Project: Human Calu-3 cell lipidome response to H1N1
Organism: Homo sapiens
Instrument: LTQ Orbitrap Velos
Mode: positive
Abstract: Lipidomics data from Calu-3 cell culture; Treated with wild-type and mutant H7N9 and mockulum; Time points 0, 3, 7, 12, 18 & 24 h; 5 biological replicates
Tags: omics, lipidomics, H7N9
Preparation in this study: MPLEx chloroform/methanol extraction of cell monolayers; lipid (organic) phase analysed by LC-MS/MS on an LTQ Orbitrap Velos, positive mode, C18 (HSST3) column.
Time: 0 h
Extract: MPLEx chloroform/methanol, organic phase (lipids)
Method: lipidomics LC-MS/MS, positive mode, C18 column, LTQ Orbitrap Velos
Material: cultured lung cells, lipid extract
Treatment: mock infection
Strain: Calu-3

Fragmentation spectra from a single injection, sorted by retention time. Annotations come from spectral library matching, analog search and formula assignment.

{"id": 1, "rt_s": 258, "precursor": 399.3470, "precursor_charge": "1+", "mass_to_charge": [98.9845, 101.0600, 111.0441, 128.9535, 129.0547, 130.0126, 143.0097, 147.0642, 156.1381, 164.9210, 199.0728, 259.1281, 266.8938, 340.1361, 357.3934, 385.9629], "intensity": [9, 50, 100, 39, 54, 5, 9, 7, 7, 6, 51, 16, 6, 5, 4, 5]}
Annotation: Ion C24H47O4+, likely [M+H]+ of C24H46O4; structure open.
Assigned peaks: 101.0600: C5H9O2+; 111.0441: C6H7O2+; 129.0547: C6H9O3+
Candidates for C24H46O4 [M+H]+, with the chance of each: 13% bis(7-methyloctyl) hexanedioate, CC(C)CCCCCCOC(=O)CCCCC(=O)OCCCCCCC(C)C; 5% bis(3,5,5-trimethylhexyl) hexanedioate, CC(CCOC(=O)CCCCC(=O)OCCC(C)CC(C)(C)C)CC(C)(C)C; 4% dinonyl hexanedioate, CCCCCCCCCOC(=O)CCCCC(=O)OCCCCCCCCC; 78% none of these

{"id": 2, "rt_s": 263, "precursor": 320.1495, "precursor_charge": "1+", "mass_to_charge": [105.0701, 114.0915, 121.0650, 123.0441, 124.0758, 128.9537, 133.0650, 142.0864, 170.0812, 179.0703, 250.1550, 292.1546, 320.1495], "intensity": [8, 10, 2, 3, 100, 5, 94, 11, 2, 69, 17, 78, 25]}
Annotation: Composition C17H22NO5+; not identified further.
Assigned peaks: 105.0701: C8H9+; 114.0915: C6H12NO+; 124.0758: C7H10NO+; 133.0650: C9H9O+; 142.0864: C7H12NO2+; 179.0703: C10H11O3+; 292.1546: C16H22NO4+ loss of CO; 320.1495: C17H22NO5+ precursor

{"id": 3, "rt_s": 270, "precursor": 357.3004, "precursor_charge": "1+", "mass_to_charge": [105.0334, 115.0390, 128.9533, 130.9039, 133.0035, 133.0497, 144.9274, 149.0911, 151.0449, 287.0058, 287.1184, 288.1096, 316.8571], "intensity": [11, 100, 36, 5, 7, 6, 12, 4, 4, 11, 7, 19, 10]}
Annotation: Ion C21H41O4+, likely [M+H]+ of C21H40O4; structure open.
Assigned peaks: 105.0334: C7H5O+; 115.0390: C5H7O3+; 133.0497: C5H9O4+

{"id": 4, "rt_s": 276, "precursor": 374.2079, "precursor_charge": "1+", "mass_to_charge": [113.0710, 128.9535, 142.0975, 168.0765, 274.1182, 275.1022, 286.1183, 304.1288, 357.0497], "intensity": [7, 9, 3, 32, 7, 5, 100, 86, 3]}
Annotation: Formula only (level 4): C20H27N3O4, [M+H]+.
Assigned peaks: 113.0710: C5H9N2O+; 168.0765: C7H10N3O2+; 274.1182: C14H16N3O3+; 275.1022: C14H15N2O4+ loss of C6H13N; 286.1183: C15H16N3O3+ loss of C5H12O; 304.1288: C15H18N3O4+ loss of C5H10

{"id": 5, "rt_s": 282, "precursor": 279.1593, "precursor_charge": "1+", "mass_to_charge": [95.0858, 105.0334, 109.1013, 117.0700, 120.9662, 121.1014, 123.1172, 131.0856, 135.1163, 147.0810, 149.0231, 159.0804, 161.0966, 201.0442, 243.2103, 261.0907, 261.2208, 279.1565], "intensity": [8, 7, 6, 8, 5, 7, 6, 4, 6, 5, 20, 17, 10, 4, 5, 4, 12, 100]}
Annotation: Ion C16H23O4+, likely [M+H]+ of C16H22O4; structure open.
Assigned peaks: 95.0858: C7H11+; 105.0334: C7H5O+; 109.1013: C8H13+; 117.0700: C9H9+; 121.1014: C9H13+; 123.1172: C9H15+; 131.0856: C10H11+; 135.1163: C10H15+; 147.0810: C10H11O+; 149.0231: C8H5O3+; 159.0804: C11H11O+; 161.0966: C11H13O+; 279.1565: C16H23O4+ precursor

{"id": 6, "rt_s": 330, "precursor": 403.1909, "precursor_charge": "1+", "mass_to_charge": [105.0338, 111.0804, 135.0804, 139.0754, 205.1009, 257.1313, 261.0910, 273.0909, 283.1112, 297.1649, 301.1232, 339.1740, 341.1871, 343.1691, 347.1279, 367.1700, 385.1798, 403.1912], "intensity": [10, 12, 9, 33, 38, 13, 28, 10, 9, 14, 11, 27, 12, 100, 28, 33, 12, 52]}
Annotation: Best ion formula, uncertain: C26H27O4+.
Assigned peaks: 105.0338: C7H5O+; 111.0804: C7H11O+; 135.0804: C9H11O+; 139.0754: C8H11O2+; 205.1009: C16H13+; 261.0910: C18H13O2+; 273.0909: C19H13O2+; 283.1112: C21H15O+; 297.1649: C23H21+; 301.1232: C21H17O2+; 339.1740: C25H23O+ loss of CH2O2 + H2O; 343.1691: C24H23O2+ loss of C2H4O2; 347.1279: C22H19O4+ loss of C4H8; 367.1700: C26H23O2+ loss of 2 H2O; 385.1798: C26H25O3+ loss of H2O; 403.1912: C26H27O4+ precursor

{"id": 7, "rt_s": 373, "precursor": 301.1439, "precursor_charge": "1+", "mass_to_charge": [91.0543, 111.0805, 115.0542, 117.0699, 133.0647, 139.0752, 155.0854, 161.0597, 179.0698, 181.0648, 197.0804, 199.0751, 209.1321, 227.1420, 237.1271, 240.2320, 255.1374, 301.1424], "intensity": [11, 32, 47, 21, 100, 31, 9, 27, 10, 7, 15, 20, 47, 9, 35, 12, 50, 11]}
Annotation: Composition C18H21O4+; not identified further.
Assigned peaks: 91.0543: C7H7+; 111.0805: C7H11O+; 115.0542: C9H7+; 117.0699: C9H9+; 133.0647: C9H9O+; 139.0752: C8H11O2+; 155.0854: C12H11+; 161.0597: C10H9O2+; 179.0698: C10H11O3+; 181.0648: C13H9O+; 197.0804: C10H13O4+; 199.0751: C13H11O2+; 209.1321: C16H17+ loss of C2H4O4; 237.1271: C17H17O+ loss of CH2O2 + H2O; 255.1374: C17H19O2+ loss of CH2O2; 301.1424: C18H21O4+ precursor

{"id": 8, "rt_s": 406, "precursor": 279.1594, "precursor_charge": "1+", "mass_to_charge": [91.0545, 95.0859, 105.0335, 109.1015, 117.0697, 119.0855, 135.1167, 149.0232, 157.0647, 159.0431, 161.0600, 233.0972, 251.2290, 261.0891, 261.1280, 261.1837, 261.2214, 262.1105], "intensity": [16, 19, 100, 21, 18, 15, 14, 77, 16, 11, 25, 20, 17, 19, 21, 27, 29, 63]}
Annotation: Ion C16H23O4+, likely [M+H]+ of C16H22O4; structure open.
Assigned peaks: 91.0545: C7H7+; 95.0859: C7H11+; 105.0335: C7H5O+; 109.1015: C8H13+; 117.0697: C9H9+; 119.0855: C9H11+; 135.1167: C10H15+; 149.0232: C8H5O3+; 161.0600: C10H9O2+

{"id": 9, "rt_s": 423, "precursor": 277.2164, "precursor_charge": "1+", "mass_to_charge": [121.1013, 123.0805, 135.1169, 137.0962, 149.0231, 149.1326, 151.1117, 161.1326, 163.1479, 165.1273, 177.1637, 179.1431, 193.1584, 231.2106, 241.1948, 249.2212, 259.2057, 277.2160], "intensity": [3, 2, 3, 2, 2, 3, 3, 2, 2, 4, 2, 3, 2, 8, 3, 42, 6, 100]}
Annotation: Composition C18H29O2+; not identified further.
Assigned peaks: 121.1013: C9H13+; 135.1169: C10H15+; 137.0962: C9H13O+; 149.1326: C11H17+; 151.1117: C10H15O+; 161.1326: C12H17+; 163.1479: C12H19+; 165.1273: C11H17O+; 179.1431: C12H19O+ loss of C6H10O; 193.1584: C13H21O+ loss of C5H8O; 231.2106: C17H27+ loss of CH2O2; 241.1948: C18H25+ loss of 2 H2O; 249.2212: C17H29O+ loss of CO; 259.2057: C18H27O+ loss of H2O; 277.2160: C18H29O2+ precursor

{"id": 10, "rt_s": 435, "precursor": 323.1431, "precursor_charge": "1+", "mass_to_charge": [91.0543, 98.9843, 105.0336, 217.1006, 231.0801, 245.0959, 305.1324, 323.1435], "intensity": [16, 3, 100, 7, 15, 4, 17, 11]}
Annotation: Level 4: C24H19O+.
Assigned peaks: 91.0543: C7H7+; 105.0336: C7H5O+; 217.1006: C17H13+; 231.0801: C17H11O+ loss of C7H8; 305.1324: C24H17+ loss of H2O; 323.1435: C24H19O+ precursor

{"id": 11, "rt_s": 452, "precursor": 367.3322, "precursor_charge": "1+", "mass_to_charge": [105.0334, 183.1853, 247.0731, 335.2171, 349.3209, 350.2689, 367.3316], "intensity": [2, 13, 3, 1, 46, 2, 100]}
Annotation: Composition C22H43N2O2+; not identified further.
Assigned peaks: 105.0334: C7H5O+; 183.1853: C11H23N2+; 349.3209: C22H41N2O+ loss of H2O; 367.3316: C22H43N2O2+ precursor

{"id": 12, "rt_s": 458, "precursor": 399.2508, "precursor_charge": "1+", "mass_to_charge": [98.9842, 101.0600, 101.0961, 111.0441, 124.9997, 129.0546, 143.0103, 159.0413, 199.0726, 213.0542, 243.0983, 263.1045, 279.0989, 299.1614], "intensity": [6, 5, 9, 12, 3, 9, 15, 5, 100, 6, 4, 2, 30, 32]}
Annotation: Formula C18H39O7P, ion [M+H]+. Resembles Tri(butoxyethyl)phosphate (CCCCOCCOP(=O)(OCCOCCCC)OCCOCCCC) but not peak for peak; possibly an isomer.
Assigned peaks: 98.9842: H4O4P+; 101.0961: C6H13O+; 124.9997: C2H6O4P+; 143.0103: C2H8O5P+; 199.0726: C6H16O5P+; 243.0983: C8H20O6P+; 299.1614: C12H28O6P+

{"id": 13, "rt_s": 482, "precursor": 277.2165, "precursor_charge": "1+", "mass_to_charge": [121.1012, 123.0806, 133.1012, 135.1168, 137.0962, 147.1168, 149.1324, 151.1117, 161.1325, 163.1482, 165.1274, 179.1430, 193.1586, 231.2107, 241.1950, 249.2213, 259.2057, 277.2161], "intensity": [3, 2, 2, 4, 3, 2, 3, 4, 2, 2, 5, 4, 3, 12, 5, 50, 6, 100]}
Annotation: Composition C18H29O2+; not identified further.
Assigned peaks: 121.1012: C9H13+; 133.1012: C10H13+; 135.1168: C10H15+; 137.0962: C9H13O+; 147.1168: C11H15+; 149.1324: C11H17+; 151.1117: C10H15O+; 165.1274: C11H17O+; 179.1430: C12H19O+ loss of C6H10O; 193.1586: C13H21O+ loss of C5H8O; 231.2107: C17H27+ loss of CH2O2; 241.1950: C18H25+ loss of 2 H2O; 249.2213: C17H29O+ loss of CO; 259.2057: C18H27O+ loss of H2O; 277.2161: C18H29O2+ precursor

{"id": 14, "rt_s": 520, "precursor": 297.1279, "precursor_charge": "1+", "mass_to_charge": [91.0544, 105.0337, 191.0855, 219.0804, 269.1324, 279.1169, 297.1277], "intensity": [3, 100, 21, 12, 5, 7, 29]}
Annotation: Composition C22H17O+; not identified further.
Assigned peaks: 105.0337: C7H5O+; 191.0855: C15H11+; 219.0804: C16H11O+ loss of C6H6; 269.1324: C21H17+ loss of CO; 279.1169: C22H15+ loss of H2O; 297.1277: C22H17O+ precursor
Candidates, with the chance of each: 7% O=C(C(=C=Cc1ccccc1)c1ccccc1)c1ccccc1 as [M+H]+ (in silico); 6% 4-hydroxy-1,4,4-triphenylbut-2-en-1-one, O=C(C=CC(O)(c1ccccc1)c1ccccc1)c1ccccc1 as [M+H-H2O]+; 87% none of these

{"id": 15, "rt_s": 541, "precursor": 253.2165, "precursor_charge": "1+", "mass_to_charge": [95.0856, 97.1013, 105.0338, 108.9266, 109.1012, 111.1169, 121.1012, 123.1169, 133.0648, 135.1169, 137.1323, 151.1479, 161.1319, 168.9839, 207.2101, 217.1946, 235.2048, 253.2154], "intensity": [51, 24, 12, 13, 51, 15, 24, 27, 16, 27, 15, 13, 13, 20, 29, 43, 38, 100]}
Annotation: Composition C16H29O2+; not identified further.
Assigned peaks: 95.0856: C7H11+; 97.1013: C7H13+; 109.1012: C8H13+; 111.1169: C8H15+; 121.1012: C9H13+; 123.1169: C9H15+; 135.1169: C10H15+; 137.1323: C10H17+; 151.1479: C11H19+; 207.2101: C15H27+ loss of CH2O2; 217.1946: C16H25+ loss of 2 H2O; 235.2048: C16H27O+ loss of H2O; 253.2154: C16H29O2+ precursor

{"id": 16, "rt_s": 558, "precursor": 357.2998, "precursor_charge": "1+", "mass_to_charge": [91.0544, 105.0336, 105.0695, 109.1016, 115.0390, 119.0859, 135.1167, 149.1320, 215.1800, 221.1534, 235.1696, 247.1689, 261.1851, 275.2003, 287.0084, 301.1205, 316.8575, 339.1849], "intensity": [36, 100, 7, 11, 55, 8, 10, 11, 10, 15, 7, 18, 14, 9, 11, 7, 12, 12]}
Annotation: Composition C21H41O4+; not identified further.
Assigned peaks: 91.0544: C7H7+; 105.0336: C7H5O+; 105.0695: C8H9+; 109.1016: C8H13+; 115.0390: C5H7O3+; 119.0859: C9H11+; 135.1167: C10H15+; 149.1320: C11H17+

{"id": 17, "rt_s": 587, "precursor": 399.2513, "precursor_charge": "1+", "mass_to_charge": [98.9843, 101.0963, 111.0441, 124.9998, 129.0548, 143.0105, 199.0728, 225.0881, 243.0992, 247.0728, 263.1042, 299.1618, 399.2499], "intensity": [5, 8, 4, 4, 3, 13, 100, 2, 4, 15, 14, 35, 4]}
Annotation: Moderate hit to Tri(butoxyethyl)phosphate, CCCCOCCOP(=O)(OCCOCCCC)OCCOCCCC; C18H39O7P as [M+H]+. The formula is firmer than the structure.
Assigned peaks: 98.9843: H4O4P+; 101.0963: C6H13O+; 124.9998: C2H6O4P+; 143.0105: C2H8O5P+; 199.0728: C6H16O5P+; 225.0881: C8H18O5P+; 243.0992: C8H20O6P+; 299.1618: C12H28O6P+; 399.2499: C18H40O7P+ precursor

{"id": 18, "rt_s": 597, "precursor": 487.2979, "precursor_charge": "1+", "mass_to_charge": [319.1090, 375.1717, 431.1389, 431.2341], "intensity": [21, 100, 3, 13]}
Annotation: Ion C29H44O4P+, likely [M+H]+ of C29H43O4P; structure open.
Assigned peaks: 319.1090: C17H20O4P+; 375.1717: C21H28O4P+; 431.2341: C25H36O4P+ loss of C4H8
Candidates for C29H43O4P [M+H]+, with the chance of each: 33% CC(C)(C)c1cc2c(c(C(C)(C)C)c1)OP(=O)(O)Oc1c(cc(C(C)(C)C)cc1C(C)(C)C)C2; 4% CC(C)(C)c1ccc2c(C(C)(C)C)c1Cc1c(C(C)(C)C)ccc(c1C(C)(C)C)OP(=O)(O)O2; 4% COP1(=O)Oc2c(cc(C(C)(C)C)cc2C(C)(C)C)-c2cc(C(C)(C)C)cc(C(C)(C)C)c2O1; 4% CC(C)(C)c1cc2c(c(C(C)(C)C)c1)Cc1c(cc(C(C)(C)C)cc1C(C)(C)C)OP(=O)(O)O2; 55% none of these

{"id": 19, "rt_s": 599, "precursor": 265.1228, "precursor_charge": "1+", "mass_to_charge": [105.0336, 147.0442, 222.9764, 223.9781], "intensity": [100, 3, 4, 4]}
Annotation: Composition C18H17O2+; not identified further.
Assigned peaks: 105.0336: C7H5O+

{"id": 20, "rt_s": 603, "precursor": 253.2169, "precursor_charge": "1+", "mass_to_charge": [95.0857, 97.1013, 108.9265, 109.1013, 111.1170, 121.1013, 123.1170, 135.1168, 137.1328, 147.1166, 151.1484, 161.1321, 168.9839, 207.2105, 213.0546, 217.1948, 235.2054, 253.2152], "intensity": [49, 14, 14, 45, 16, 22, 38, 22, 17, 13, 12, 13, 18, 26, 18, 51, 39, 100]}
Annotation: Composition C16H29O2+; not identified further.
Assigned peaks: 95.0857: C7H11+; 97.1013: C7H13+; 109.1013: C8H13+; 111.1170: C8H15+; 121.1013: C9H13+; 123.1170: C9H15+; 135.1168: C10H15+; 137.1328: C10H17+; 151.1484: C11H19+; 207.2105: C15H27+ loss of CH2O2; 217.1948: C16H25+ loss of 2 H2O; 235.2054: C16H27O+ loss of H2O; 253.2152: C16H29O2+ precursor

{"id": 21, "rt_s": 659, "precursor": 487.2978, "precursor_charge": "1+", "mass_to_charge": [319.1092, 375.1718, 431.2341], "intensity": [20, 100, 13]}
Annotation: Ion C29H44O4P+, likely [M+H]+ of C29H43O4P; structure open.
Assigned peaks: 319.1092: C17H20O4P+; 375.1718: C21H28O4P+; 431.2341: C25H36O4P+ loss of C4H8
Candidates for C29H43O4P [M+H]+, with the chance of each: 48% CC(C)(C)c1cc2c(c(C(C)(C)C)c1)OP(=O)(O)Oc1c(cc(C(C)(C)C)cc1C(C)(C)C)C2; 4% CC(C)(C)c1ccc2c(C(C)(C)C)c1Cc1c(C(C)(C)C)ccc(c1C(C)(C)C)OP(=O)(O)O2; 4% COP1(=O)Oc2c(cc(C(C)(C)C)cc2C(C)(C)C)-c2cc(C(C)(C)C)cc(C(C)(C)C)c2O1; 4% CC(C)(C)c1cc2c(c(C(C)(C)C)c1)Cc1c(cc(C(C)(C)C)cc1C(C)(C)C)OP(=O)(O)O2; 40% none of these

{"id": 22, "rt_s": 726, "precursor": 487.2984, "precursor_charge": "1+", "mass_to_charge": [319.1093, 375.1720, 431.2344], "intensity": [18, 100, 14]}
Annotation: Ion C29H44O4P+, likely [M+H]+ of C29H43O4P; structure open.
Assigned peaks: 319.1093: C17H20O4P+; 375.1720: C21H28O4P+; 431.2344: C25H36O4P+ loss of C4H8
Candidates for C29H43O4P [M+H]+, with the chance of each: 48% CC(C)(C)c1cc2c(c(C(C)(C)C)c1)OP(=O)(O)Oc1c(cc(C(C)(C)C)cc1C(C)(C)C)C2; 4% CC(C)(C)c1ccc2c(C(C)(C)C)c1Cc1c(C(C)(C)C)ccc(c1C(C)(C)C)OP(=O)(O)O2; 4% COP1(=O)Oc2c(cc(C(C)(C)C)cc2C(C)(C)C)-c2cc(C(C)(C)C)cc(C(C)(C)C)c2O1; 4% CC(C)(C)c1cc2c(c(C(C)(C)C)c1)Cc1c(cc(C(C)(C)C)cc1C(C)(C)C)OP(=O)(O)O2; 40% none of these

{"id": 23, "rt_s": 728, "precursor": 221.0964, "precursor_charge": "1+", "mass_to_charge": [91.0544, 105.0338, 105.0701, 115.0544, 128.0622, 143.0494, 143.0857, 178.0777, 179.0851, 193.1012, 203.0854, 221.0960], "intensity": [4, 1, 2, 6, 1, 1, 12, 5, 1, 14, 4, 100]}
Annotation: Composition C16H13O+; not identified further.
Assigned peaks: 91.0544: C7H7+; 105.0338: C7H5O+; 105.0701: C8H9+; 115.0544: C9H7+; 143.0494: C10H7O+ loss of C6H6; 178.0777: C14H10+•; 193.1012: C15H13+ loss of CO; 203.0854: C16H11+ loss of H2O; 221.0960: C16H13O+ precursor

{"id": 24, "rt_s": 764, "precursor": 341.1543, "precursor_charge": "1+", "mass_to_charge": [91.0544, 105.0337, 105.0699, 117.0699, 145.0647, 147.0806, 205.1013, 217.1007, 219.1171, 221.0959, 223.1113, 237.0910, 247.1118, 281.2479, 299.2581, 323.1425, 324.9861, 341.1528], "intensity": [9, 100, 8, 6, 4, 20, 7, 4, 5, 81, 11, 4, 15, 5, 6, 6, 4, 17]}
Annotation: Best ion formula, uncertain: C24H21O2+.
Assigned peaks: 91.0544: C7H7+; 105.0337: C7H5O+; 105.0699: C8H9+; 117.0699: C9H9+; 147.0806: C10H11O+; 205.1013: C16H13+; 219.1171: C17H15+; 221.0959: C16H13O+; 223.1113: C16H15O+; 237.0910: C16H13O2+; 247.1118: C18H15O+ loss of C6H6O; 323.1425: C24H19O+ loss of H2O; 341.1528: C24H21O2+ precursor

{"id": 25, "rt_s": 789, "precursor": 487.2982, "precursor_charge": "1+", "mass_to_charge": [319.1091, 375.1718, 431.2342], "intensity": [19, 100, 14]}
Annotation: Ion C29H44O4P+, likely [M+H]+ of C29H43O4P; structure open. Likely class: Organic phosphoric acids and derivatives.
Assigned peaks: 319.1091: C17H20O4P+; 375.1718: C21H28O4P+; 431.2342: C25H36O4P+ loss of C4H8
Candidates for C29H43O4P [M+H]+, with the chance of each: 48% CC(C)(C)c1cc2c(c(C(C)(C)C)c1)OP(=O)(O)Oc1c(cc(C(C)(C)C)cc1C(C)(C)C)C2; 4% CC(C)(C)c1ccc2c(C(C)(C)C)c1Cc1c(C(C)(C)C)ccc(c1C(C)(C)C)OP(=O)(O)O2; 4% COP1(=O)Oc2c(cc(C(C)(C)C)cc2C(C)(C)C)-c2cc(C(C)(C)C)cc(C(C)(C)C)c2O1; 4% CC(C)(C)c1cc2c(c(C(C)(C)C)c1)Cc1c(cc(C(C)(C)C)cc1C(C)(C)C)OP(=O)(O)O2; 40% none of these

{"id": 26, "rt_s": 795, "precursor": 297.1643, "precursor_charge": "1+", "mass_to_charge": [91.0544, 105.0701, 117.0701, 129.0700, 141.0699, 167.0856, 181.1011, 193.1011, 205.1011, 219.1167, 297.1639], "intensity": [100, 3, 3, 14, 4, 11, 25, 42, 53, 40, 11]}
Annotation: Composition C23H21+; not identified further.
Assigned peaks: 91.0544: C7H7+; 129.0700: C10H9+; 167.0856: C13H11+; 181.1011: C14H13+; 193.1011: C15H13+; 205.1011: C16H13+ loss of C7H8; 219.1167: C17H15+ loss of C6H6; 297.1639: C23H21+ precursor

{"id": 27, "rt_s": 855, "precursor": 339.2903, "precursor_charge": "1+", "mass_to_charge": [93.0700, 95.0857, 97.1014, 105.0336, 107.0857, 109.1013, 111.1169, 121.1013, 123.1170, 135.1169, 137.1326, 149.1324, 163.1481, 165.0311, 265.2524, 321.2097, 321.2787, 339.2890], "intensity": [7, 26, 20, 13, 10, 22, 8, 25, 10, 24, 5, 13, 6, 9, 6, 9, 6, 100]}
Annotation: Composition C21H39O3+; not identified further.
Assigned peaks: 93.0700: C7H9+; 95.0857: C7H11+; 97.1014: C7H13+; 105.0336: C7H5O+; 107.0857: C8H11+; 109.1013: C8H13+; 111.1169: C8H15+; 121.1013: C9H13+; 123.1170: C9H15+; 135.1169: C10H15+; 137.1326: C10H17+; 149.1324: C11H17+; 163.1481: C12H19+; 265.2524: C18H33O+ loss of C3H6O2; 321.2787: C21H37O2+ loss of H2O; 339.2890: C21H39O3+ precursor

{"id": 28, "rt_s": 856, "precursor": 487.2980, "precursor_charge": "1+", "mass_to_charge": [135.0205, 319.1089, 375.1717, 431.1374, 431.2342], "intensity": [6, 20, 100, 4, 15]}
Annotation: Ion C29H44O4P+, likely [M+H]+ of C29H43O4P; structure open.
Assigned peaks: 135.0205: C4H8O3P+; 319.1089: C17H20O4P+; 375.1717: C21H28O4P+; 431.2342: C25H36O4P+ loss of C4H8
Candidates for C29H43O4P [M+H]+, with the chance of each: 48% CC(C)(C)c1cc2c(c(C(C)(C)C)c1)OP(=O)(O)Oc1c(cc(C(C)(C)C)cc1C(C)(C)C)C2; 4% CC(C)(C)c1ccc2c(C(C)(C)C)c1Cc1c(C(C)(C)C)ccc(c1C(C)(C)C)OP(=O)(O)O2; 4% COP1(=O)Oc2c(cc(C(C)(C)C)cc2C(C)(C)C)-c2cc(C(C)(C)C)cc(C(C)(C)C)c2O1; 4% CC(C)(C)c1cc2c(c(C(C)(C)C)c1)Cc1c(cc(C(C)(C)C)cc1C(C)(C)C)OP(=O)(O)O2; 40% none of these

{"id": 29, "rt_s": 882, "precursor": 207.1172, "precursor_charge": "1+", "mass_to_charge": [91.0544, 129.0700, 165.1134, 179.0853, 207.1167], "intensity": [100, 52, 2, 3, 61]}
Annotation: Composition C16H15+; not identified further.
Assigned peaks: 91.0544: C7H7+; 129.0700: C10H9+ loss of C6H6; 207.1167: C16H15+ precursor
